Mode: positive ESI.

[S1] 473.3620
81.0699|0.105 <C6H9+>, 83.0855|0.070 <C6H11+>, 93.0696|0.105 <C7H9+>, 95.0853|0.175 <C7H11+>, 97.1009|0.086 <C7H13+>, 105.0697|0.084 <C8H9+>, 107.0852|0.194 <C8H11+>, 109.1010|0.156 <C8H13+>,
119.0852|0.101 <C9H11+>, 121.1008|0.123, 123.1164|0.114 <C9H15+>, 133.1009|0.111, 135.0800|0.065 <C9H11O+>, 135.1163|0.123 <C10H15+>, 145.1009|0.079, 147.1166|0.095 <C11H15+>,
149.1320|0.061 <C11H17+>, 159.1164|0.088 <C12H15+>, 173.1321|0.064 <C13H17+>, 277.1788|0.261 <C17H25O3+ (loss of C13H24O)>, 455.3622|0.094, 473.3609|1.000 <C30H49O4+ (precursor)>
Call: Ion formula C30H49O4+; adduct and structure open. Eluted at 10.2 min.

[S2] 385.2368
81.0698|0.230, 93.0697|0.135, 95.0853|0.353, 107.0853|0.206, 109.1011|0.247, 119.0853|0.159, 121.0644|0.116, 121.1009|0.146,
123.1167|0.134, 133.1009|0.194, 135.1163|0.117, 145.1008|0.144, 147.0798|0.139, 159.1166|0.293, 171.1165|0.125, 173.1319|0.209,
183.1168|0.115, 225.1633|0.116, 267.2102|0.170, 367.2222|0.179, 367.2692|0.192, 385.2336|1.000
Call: Unassigned. Eluted at 10.2 min.

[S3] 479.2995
81.0698|0.232 <C6H9+>, 83.0490|0.411 <C5H7O+>, 93.0696|0.220 <C7H9+>, 95.0853|0.131 <C7H11+>, 105.0696|0.142 <C8H9+>, 107.0852|0.193 <C8H11+>, 109.0645|0.158 <C7H9O+>, 109.1009|1.000 <C8H13+>,
121.1008|0.168, 123.1164|0.233 <C9H15+>, 133.0644|0.159 <C9H9O+>, 145.1008|0.348, 147.0800|0.139 <C10H11O+>, 151.1113|0.221 <C10H15O+>, 159.1164|0.213 <C12H15+>, 187.1112|0.161 <C13H15O+>,
193.1581|0.457 <C13H21O+>, 201.1267|0.141 <C14H17O+>, 205.1217|0.192 <C13H17O2+>, 229.1217|0.146 <C15H17O2+>, 393.2261|0.154 <C22H33O6+ (loss of C5H10O)>, 461.2887|0.139 <C27H41O6+ (loss of H2O)>
Call: Ion formula C27H43O7+; adduct and structure open. Eluted at 10.3 min.

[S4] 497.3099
81.0698|0.183 <C6H9+>, 83.0490|0.384 <C5H7O+>, 93.0696|0.213 <C7H9+>, 107.0852|0.184 <C8H11+>, 109.0646|0.159 <C7H9O+>, 109.1009|1.000 <C8H13+>, 121.1008|0.150, 123.1164|0.208 <C9H15+>,
145.1008|0.336, 147.0800|0.156 <C10H11O+>, 151.1113|0.231 <C10H15O+>, 159.1164|0.235 <C12H15+>, 187.1112|0.175 <C13H15O+>, 193.1581|0.473 <C13H21O+>, 201.1268|0.168 <C14H17O+>, 205.1218|0.235 <C13H17O2+>,
229.1217|0.212 <C15H17O2+>, 247.1320|0.181 <C15H19O3+>, 285.1839|0.193, 303.1941|0.237 <C19H27O3+ (loss of C8H18O5)>, 393.2261|0.467 <C22H33O6+ (loss of C5H12O2)>, 461.2885|0.476 <C27H41O6+ (loss of 2 H2O)>
Call: Ion formula C27H45O8+; adduct and structure open. Eluted at 10.3 min.

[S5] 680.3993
85.0647|0.202 <C5H9O+>, 95.0489|0.233 <C6H7O+>, 95.0852|0.339 <C7H11+>, 107.0853|0.394 <C8H11+>, 109.0647|0.270 <C7H9O+>, 121.0643|0.397 <C8H9O+>, 133.1010|0.319, 149.0961|0.401 <C10H13O+>,
159.1167|0.209 <C12H15+>, 167.1064|0.489 <C10H15O2+>, 177.0906|0.420 <C11H13O2+>, 184.0725|0.245 <C9H12O4+•>, 195.1010|0.818 <C11H15O3+>, 213.1113|1.000 <C11H17O4+>, 261.1842|0.465 <C17H25O2+>, 277.1788|0.379 <C17H25O3+>,
279.1944|0.679 <C17H27O3+>, 335.1478|0.227 <C18H23O6+>, 495.2664|0.202, 609.3420|0.318 <C36H49O8+ (loss of H9NO3)>, 627.3512|0.451 <C36H51O9+ (loss of 2 H2O + NH3)>, 645.3616|0.213 <C36H53O10+ (loss of H2O + NH3)>
Call: Ion formula C36H58NO11+; adduct and structure open. Eluted at 10.3 min.

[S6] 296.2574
79.0542|0.186 <C6H7+>, 81.0698|0.665 <C6H9+>, 83.0855|0.390 <C6H11+>, 93.0696|0.300 <C7H9+>, 95.0853|0.694 <C7H11+>, 97.1010|0.204 <C7H13+ (loss of C11H21NO2)>, 107.0851|0.441 <C8H11+ (loss of C10H23NO2)>, 109.1010|0.460 <C8H13+ (loss of C10H21NO2)>,
121.1009|0.534, 123.1164|0.218 <C9H15+ (loss of C9H19NO2)>, 133.1011|0.155, 135.1166|0.465 <C10H15+ (loss of C8H19NO2)>, 137.1322|0.161 <C10H17+ (loss of C8H17NO2)>, 141.1269|0.220 <C9H17O+ (loss of C9H17NO)>, 147.1165|0.157 <C11H15+ (loss of C7H19NO2)>, 149.1320|0.162 <C11H17+ (loss of C7H17NO2)>,
153.1272|0.602 <C10H17O+ (loss of C8H17NO)>, 233.2261|0.212 <C17H29+ (loss of CH5NO2)>, 243.2092|0.270, 261.2203|0.411 <C18H29O+ (loss of H2O + NH3)>, 279.2310|1.000 <C18H31O2+ (loss of NH3)>, 296.2580|0.284 <C18H34NO2+ (precursor)>
Call: Ion formula C18H34NO2+; adduct and structure open. Eluted at 10.3 min.

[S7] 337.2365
95.0853|0.101 <C7H11+>, 107.0853|0.152 <C8H11+>, 109.1010|0.113 <C8H13+>, 113.0594|0.089 <C6H9O2+>, 121.1009|0.104, 123.1165|0.331 <C9H15+>, 135.0801|0.093 <C9H11O+>, 139.0750|0.090 <C8H11O2+ (loss of C12H22O2)>,
149.1322|0.195 <C11H17+ (loss of C9H16O4)>, 153.0907|0.088 <C9H13O2+ (loss of C11H20O2)>, 157.0857|0.172 <C8H13O3+ (loss of C12H20O)>, 167.1427|0.092 <C11H19O+ (loss of C9H14O3)>, 171.1012|0.139 <C9H15O3+ (loss of C11H18O)>, 177.1634|0.083 <C13H21+ (loss of C7H12O4)>, 199.0960|0.385 <C10H15O4+ (loss of C10H18)>, 201.1632|0.268 <C15H21+ (loss of C5H12O4)>,
223.1321|0.109 <C13H19O3+ (loss of C7H14O)>, 241.1945|0.088 <C18H25+ (loss of C2H8O4)>, 283.2047|0.220 <C20H27O+ (loss of 3 H2O)>, 301.2151|0.344 <C20H29O2+ (loss of 2 H2O)>, 319.2259|1.000 <C20H31O3+ (loss of H2O)>, 337.2365|0.277 <C20H33O4+ (precursor)>
Call: Ion formula C20H33O4+; adduct and structure open. Eluted at 10.3 min.

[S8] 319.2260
81.0698|0.130 <C6H9+>, 93.0696|0.127 <C7H9+>, 95.0489|0.141 <C6H7O+>, 95.0853|0.234 <C7H11+>, 107.0852|0.129 <C8H11+>, 109.1009|0.129 <C8H13+>, 111.0802|0.137 <C7H11O+>, 113.0594|0.349 <C6H9O2+>,
119.0852|0.130 <C9H11+>, 121.1008|0.152, 123.1165|0.140 <C9H15+ (loss of C11H16O3)>, 139.0749|0.218 <C8H11O2+ (loss of C12H20O)>, 141.0542|0.147 <C7H9O3+ (loss of C13H22)>, 149.1321|0.131 <C11H17+ (loss of C9H14O3)>, 157.0857|0.449 <C8H13O3+ (loss of C12H18)>, 159.1164|0.145 <C12H15+ (loss of C8H16O3)>,
177.1633|0.182 <C13H21+ (loss of C7H10O3)>, 201.1632|0.469 <C15H21+ (loss of C5H10O3)>, 241.1945|0.141 <C18H25+ (loss of C2H6O3)>, 273.2201|0.138 <C19H29O+ (loss of CH2O2)>, 301.2148|0.546 <C20H29O2+ (loss of H2O)>, 319.2256|1.000 <C20H31O3+ (precursor)>
Call: Ion formula C20H31O3+; adduct and structure open. Eluted at 10.3 min.

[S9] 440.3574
85.1011|0.196 <C6H13+>, 89.0596|1.000 <C4H9O2+>, 133.0856|0.591, 177.1118|0.183 <C8H17O4+>, 229.2157|0.043 <C14H29O2+>, 283.1741|0.320 <C12H27O7+ (loss of C10H23N)>, 423.3308|0.153 <C22H47O7+ (loss of NH3)>
Call: Likely formula C22H46O7 ([M+NH4]+, ion C22H50NO7+). Class: Organooxygen compounds. Eluted at 10.3 min.
Ranked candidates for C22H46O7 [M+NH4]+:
- CCCCCCCCCCOCCOCCOCCOCCOCCOCCO 0.45
- CC(C)CCCCCCCOCCOCCOCCOCCOCCOCCO 0.06
- not listed 0.49

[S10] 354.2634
81.0699|0.148 <C6H9+>, 93.0697|0.122 <C7H9+>, 95.0854|0.191 <C7H11+>, 103.0752|0.162 <C5H11O2+>, 107.0854|0.179 <C8H11+>, 109.1009|0.166 <C8H13+>, 119.0852|0.115 <C9H11+>, 121.1009|0.157,
123.1165|0.193 <C9H15+>, 133.1012|0.104, 149.1321|0.162 <C11H17+>, 154.1226|0.123 <C9H16NO+>, 157.0862|0.113 <C8H13O3+ (loss of C12H23NO)>, 161.1317|0.096 <C12H17+ (loss of C8H19NO4)>, 187.1476|0.133 <C14H19+ (loss of C6H17NO4)>, 199.0960|0.219 <C10H15O4+ (loss of C10H21N)>,
201.1633|0.221, 227.1794|0.124 <C17H23+ (loss of C3H13NO4)>, 283.2068|0.110, 301.2153|0.472 <C20H29O2+ (loss of 2 H2O + NH3)>, 319.2262|1.000 <C20H31O3+ (loss of H2O + NH3)>, 337.2370|0.359 <C20H33O4+ (loss of NH3)>
Call: Ion formula C20H36NO4+; adduct and structure open. Class: Prenol lipids. Eluted at 10.3 min.

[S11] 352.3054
85.1011|0.203 <C6H13+>, 89.0595|1.000, 107.0700|0.074 <C4H11O3+>, 133.0856|0.484, 151.0962|0.083 <C6H15O4+>, 177.1119|0.115, 195.1222|0.760 <C8H19O5+ (loss of C10H23N)>, 317.2100|0.050,
317.2472|0.045, 335.2791|0.301 <C18H39O5+ (loss of NH3)>
Call: Likely formula C18H38O5 ([M+NH4]+, ion C18H42NO5+). Class: Organooxygen compounds. Eluted at 10.3 min.
Ranked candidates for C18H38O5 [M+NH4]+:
- 2-[2-[2-(2-decoxyethoxy)ethoxy]ethoxy]ethanol, CCCCCCCCCCOCCOCCOCCOCCO 0.37
- 2-[2-[2-[2-(8-methylnonoxy)ethoxy]ethoxy]ethoxy]ethanol, CC(C)CCCCCCCOCCOCCOCCOCCO 0.05
- not listed 0.58

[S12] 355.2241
81.0698|0.082 <C6H9+>, 83.0855|0.241 <C6H11+>, 93.0697|0.048 <C7H9+>, 95.0854|0.111 <C7H11+>, 97.1010|0.045 <C7H13+>, 98.9840|0.258 <H4O4P+>, 101.0959|0.317 <C6H13O+>, 107.0853|0.066 <C8H11+>,
109.1010|0.120 <C8H13+>, 119.0853|0.083 <C9H11+>, 121.1009|0.069, 123.1164|0.055 <C9H15+>, 124.9995|0.068 <C2H6O4P+>, 133.1010|0.050, 143.0102|0.160 <C2H8O5P+>, 145.1007|0.041,
199.0725|1.000 <C6H16O5P+ (loss of C10H20O)>, 255.1350|0.262 <C10H24O5P+ (loss of C6H12O)>, 299.1607|0.118 <C12H28O6P+ (loss of C4H8)>, 320.2295|0.099, 337.2153|0.068, 355.2257|0.259 <C16H36O6P+ (precursor)>
Call: Likely formula C16H35O6P ([M+H]+, ion C16H36O6P+). Class: Organic phosphoric acids and derivatives. Eluted at 10.3 min.
Ranked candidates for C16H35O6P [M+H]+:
- CCCCOCCOP(=O)(OCCCC)OCCOCCCC (in silico) 0.22
- not listed 0.78

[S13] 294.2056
161.0958|0.358 <C11H13O+ (loss of C6H15NO2)>, 165.0543|0.175 <C9H9O3+ (loss of C8H19N)>, 175.1113|0.089 <C12H15O+ (loss of C5H13NO2)>, 179.1062|0.089 <C11H15O2+ (loss of C6H13NO)>, 203.1061|0.406, 221.1168|1.000 <C13H17O3+ (loss of C4H11N)>
Call: Ion formula C17H28NO3+; adduct and structure open. Class: Benzene and substituted derivatives. Eluted at 10.3 min.

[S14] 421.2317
141.0882|0.019 <C6H14NaO2+>, 146.9814|0.344 <C2H5NaO4P+>, 203.0437|0.068 <C6H13NaO4P+>, 221.0544|0.117 <C6H15NaO5P+>, 321.1427|0.305 <C12H27NaO6P+ (loss of C6H12O)>, 421.2315|1.000 <C18H39NaO7P+ (precursor)>
Call: Likely formula C18H39O7P ([M+Na]+, ion C18H39NaO7P+). Class: Organic phosphoric acids and derivatives. Eluted at 10.4 min.
Ranked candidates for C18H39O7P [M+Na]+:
- Tri(butoxyethyl)phosphate, CCCCOCCOP(=O)(OCCOCCCC)OCCOCCCC 0.17
- not listed 0.83

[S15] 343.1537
81.0698|0.074 <C6H9+>, 93.0697|0.053 <C7H9+>, 95.0853|0.077 <C7H11+>, 105.0333|0.661 <C7H5O+>, 105.0697|0.041 <C8H9+>, 107.0854|0.044 <C8H11+>, 109.1010|0.073 <C8H13+>, 119.0852|0.072 <C9H11+>,
133.1008|0.041, 163.0750|1.000 <C10H11O2+ (loss of C10H12O3)>, 325.2162|0.080
Call: Ion formula C20H23O5+; adduct and structure open. Class: Benzene and substituted derivatives. Eluted at 10.5 min.
Ranked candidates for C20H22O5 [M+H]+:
- Di(propylene glycol) dibenzoate, CC(COCC(C)OC(=O)c1ccccc1)OC(=O)c1ccccc1 0.30
- 2-(2-benzoyloxypropoxy)propyl benzoate, CC(COC(=O)c1ccccc1)OCC(C)OC(=O)c1ccccc1 0.22
- 3-(3-benzoyloxypropoxy)propyl benzoate, O=C(OCCCOCCCOC(=O)c1ccccc1)c1ccccc1 0.12
- 2-(1-benzoyloxypropan-2-yloxy)propyl benzoate, CC(COC(=O)c1ccccc1)OC(C)COC(=O)c1ccccc1 0.06
- not listed 0.30

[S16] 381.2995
81.0699|0.451 <C6H9+>, 93.0696|0.353 <C7H9+>, 95.0854|0.761 <C7H11+>, 105.0697|0.359 <C8H9+>, 107.0854|0.678 <C8H11+>, 109.1010|1.000 <C8H13+>, 119.0852|0.703 <C9H11+>, 121.1010|0.450,
123.1166|0.337 <C9H15+>, 129.0476|0.474, 131.0853|0.325 <C10H11+>, 133.1010|0.591, 135.1163|0.330 <C10H15+>, 145.0424|0.610, 145.1009|0.581, 159.1165|0.468 <C12H15+>,
173.1323|0.476 <C13H17+>, 175.1477|0.651 <C13H19+>, 187.1478|0.601 <C14H19+ (loss of C9H22O4)>, 315.2674|0.769 <C22H35O+ (loss of CH6O3)>, 327.2670|0.566 <C23H35O+ (loss of 3 H2O)>, 345.2778|0.795 <C23H37O2+ (loss of 2 H2O)>
Call: Ion formula C23H41O4+; adduct and structure open. Eluted at 10.5 min.

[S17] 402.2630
81.0699|0.079 <C6H9+>, 91.0541|0.067 <C7H7+>, 93.0697|0.071 <C7H9+>, 95.0854|0.087 <C7H11+>, 101.0595|0.053 <C5H9O2+>, 105.0694|0.057 <C8H9+>, 107.0850|0.062 <C8H11+>, 109.1012|0.068 <C8H13+>,
111.0440|0.054 <C6H7O2+>, 119.0852|0.057 <C9H11+>, 121.1008|0.064, 133.1012|0.055, 137.0595|0.100 <C8H9O2+>, 147.1166|0.202 <C11H15+>, 159.1167|0.045 <C12H15+>, 175.1113|0.162 <C12H15O+>,
193.1219|0.214 <C12H17O2+>, 339.2319|0.264 <C23H31O2+ (loss of CH5NO2)>, 349.2170|0.052, 361.2352|0.079 <C22H33O4+ (loss of C2H3N)>, 367.2269|0.196 <C24H31O3+ (loss of H2O + NH3)>, 385.2365|1.000 <C24H33O4+ (loss of NH3)>
Call: Ion formula C24H36NO4+; adduct and structure open. Eluted at 10.5 min.

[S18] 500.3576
81.0698|0.096 <C6H9+>, 83.0491|0.176 <C5H7O+>, 93.0697|0.083 <C7H9+>, 95.0854|0.136 <C7H11+>, 97.0646|0.089 <C6H9O+>, 105.0698|0.062 <C8H9+>, 107.0853|0.113 <C8H11+>, 109.1010|0.114 <C8H13+>,
119.0855|0.093 <C9H11+>, 121.1008|0.094, 123.1166|0.060 <C9H15+>, 125.0596|0.123 <C7H9O2+>, 133.1009|0.086, 135.1164|0.117 <C10H15+>, 143.0701|0.857 <C7H11O3+>, 145.1007|0.071,
159.1167|0.062 <C12H15+>, 161.1321|0.054 <C12H17+>, 175.1476|0.108 <C13H19+>, 273.2205|0.104 <C19H29O+>, 291.2310|0.103 <C19H31O2+>, 433.2939|1.000 <C26H41O5+ (loss of CH9NO2)>
Call: Likely formula C27H46O7 ([M+NH4]+, ion C27H50NO7+). Eluted at 10.5 min.

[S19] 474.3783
81.0699|0.085 <C6H9+>, 93.0696|0.047 <C7H9+>, 95.0854|0.090 <C7H11+>, 100.1117|0.041 <C6H14N+>, 105.0696|0.041 <C8H9+>, 107.0851|0.063 <C8H11+>, 109.1009|0.078 <C8H13+>, 119.0854|0.051 <C9H11+>,
121.1009|0.055, 123.1164|0.045 <C9H15+>, 133.1011|0.037, 135.1164|0.036 <C10H15+>, 144.1015|0.078 <C7H14NO2+>, 145.1008|0.038, 147.1164|0.035 <C11H15+>, 157.1011|0.032 <C12H13+>,
159.1169|0.039 <C12H15+>, 162.1116|0.037 <C7H16NO3+>, 236.1488|0.477 <C10H22NO5+>, 439.2851|0.060, 456.3676|0.147 <C26H50NO5+ (loss of H2O)>, 474.3789|1.000 <C26H52NO6+ (precursor)>
Call: LDGTS 16:0, C26H51NO6, [M+H]+; lyso-DGTS or lyso-DGTA betaine lipid by its class-specific fragments. Branching and the place of the chain on the backbone are not determined. Eluted at 10.5 min.

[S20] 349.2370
81.0699|0.216 <C6H9+>, 93.0698|0.162 <C7H9+>, 95.0853|0.286 <C7H11+>, 105.0698|0.128 <C8H9+>, 107.0853|0.244 <C8H11+>, 109.0647|0.166 <C7H9O+>, 109.1010|0.233 <C8H13+>, 119.0854|0.231 <C9H11+>,
121.1010|0.210, 123.0801|0.176 <C8H11O+>, 133.1009|0.208, 135.0801|0.237 <C9H11O+>, 135.1167|0.132 <C10H15+>, 137.0957|0.141 <C9H13O+>, 145.1010|0.141, 147.1165|0.151 <C11H15+>,
149.0958|0.153 <C10H13O+>, 159.1165|0.150 <C12H15+ (loss of C9H18O4)>, 247.1682|0.125 <C16H23O2+ (loss of C5H10O2)>, 317.2100|0.334 <C20H29O3+ (loss of CH4O)>, 331.2283|0.268, 349.2380|1.000 <C21H33O4+ (precursor)>
Call: Ion formula C21H33O4+; adduct and structure open. Eluted at 10.5 min.

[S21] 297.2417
81.0698|0.817 <C6H9+>, 83.0855|0.260 <C6H11+>, 93.0697|0.265 <C7H9+>, 95.0488|0.187 <C6H7O+>, 95.0853|1.000 <C7H11+>, 97.1011|0.178 <C7H13+>, 107.0853|0.364 <C8H11+ (loss of C10H22O3)>, 109.0648|0.179 <C7H9O+ (loss of C11H24O2)>,
109.1010|0.755 <C8H13+ (loss of C10H20O3)>, 119.0853|0.202 <C9H11+ (loss of C9H22O3)>, 121.1008|0.435, 123.1165|0.430 <C9H15+ (loss of C9H18O3)>, 133.1008|0.222, 135.1163|0.326 <C10H15+ (loss of C8H18O3)>, 137.1324|0.196 <C10H17+ (loss of C8H16O3)>, 145.1005|0.196,
147.1169|0.189 <C11H15+ (loss of C7H18O3)>, 149.1325|0.163 <C11H17+ (loss of C7H16O3)>, 159.1171|0.163 <C12H15+ (loss of C6H18O3)>, 163.1483|0.150 <C12H19+ (loss of C6H14O3)>, 251.1792|0.186, 279.2317|0.719 <C18H31O2+ (loss of H2O)>
Call: Ion formula C18H33O3+; adduct and structure open. Eluted at 10.5 min.

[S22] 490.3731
104.1068|1.000 <C5H14NO+>, 132.1016|0.196 <C6H14NO2+>, 490.3731|0.930 <C26H52NO7+ (precursor)>
Call: Ion formula C26H52NO7+; adduct and structure open. Eluted at 10.6 min.

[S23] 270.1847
172.1116|0.063 <C12H14N+ (loss of C6H10O)>, 184.1117|0.056 <C13H14N+ (loss of C5H10O)>, 200.1428|0.192 <C14H18N+ (loss of C4H6O)>, 214.1585|0.187 <C15H20N+ (loss of C3H4O)>, 242.1897|1.000 <C17H24N+ (loss of CO)>, 270.1844|0.721 <C18H24NO+ (precursor)>
Call: Likely formula C18H23NO ([M+H]+, ion C18H24NO+). Eluted at 10.6 min.

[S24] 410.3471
85.1011|0.366 <C6H13+>, 89.0596|1.000, 95.0852|0.044 <C7H11+>, 97.1010|0.041 <C7H13+>, 109.1008|0.050 <C8H13+>, 133.0856|0.624, 149.0231|0.126, 151.0963|0.057 <C6H15O4+>,
177.1118|0.143, 195.1222|0.173 <C8H19O5+>, 239.1484|0.307 <C10H23O6+ (loss of C11H25N)>, 253.1636|0.065 <C11H25O6+ (loss of C10H23N)>, 392.2590|0.066, 393.3204|0.216 <C21H45O6+ (loss of NH3)>
Call: Likely formula C21H44O6 ([M+NH4]+, ion C21H48NO6+). Class: Organooxygen compounds. Eluted at 10.6 min.
Ranked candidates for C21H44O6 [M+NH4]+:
- 2-[2-[2-[2-(2-undecoxyethoxy)ethoxy]ethoxy]ethoxy]ethanol, CCCCCCCCCCCOCCOCCOCCOCCOCCO 0.22
- CCCCCCCCCC(C)OCCOCCOCCOCCOCCO 0.13
- not listed 0.65

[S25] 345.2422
81.0699|0.142 <C6H9+>, 93.0697|0.130 <C7H9+>, 95.0854|0.177 <C7H11+>, 99.0438|0.207 <C5H7O2+>, 107.0854|0.161 <C8H11+>, 109.1010|0.260 <C8H13+>, 111.0802|0.207 <C7H11O+>, 119.0852|0.178 <C9H11+>,
121.1009|0.205, 123.1167|0.103 <C9H15+>, 133.1010|0.146, 135.1166|0.134 <C10H15+>, 137.0959|0.395 <C9H13O+>, 145.1009|0.106, 157.1011|0.105 <C12H13+ (loss of C10H20O3)>, 159.1168|0.126 <C12H15+ (loss of C10H18O3)>,
171.1168|0.105 <C13H15+ (loss of C9H18O3)>, 179.1062|0.133 <C11H15O2+ (loss of C11H18O)>, 193.1581|0.154 <C13H21O+ (loss of C9H12O2)>, 285.2207|0.101 <C20H29O+ (loss of C2H4O2)>, 327.2313|0.278 <C22H31O2+ (loss of H2O)>, 345.2401|1.000 <C22H33O3+ (precursor)>
Call: Ion formula C22H33O3+; adduct and structure open. Eluted at 10.6 min.
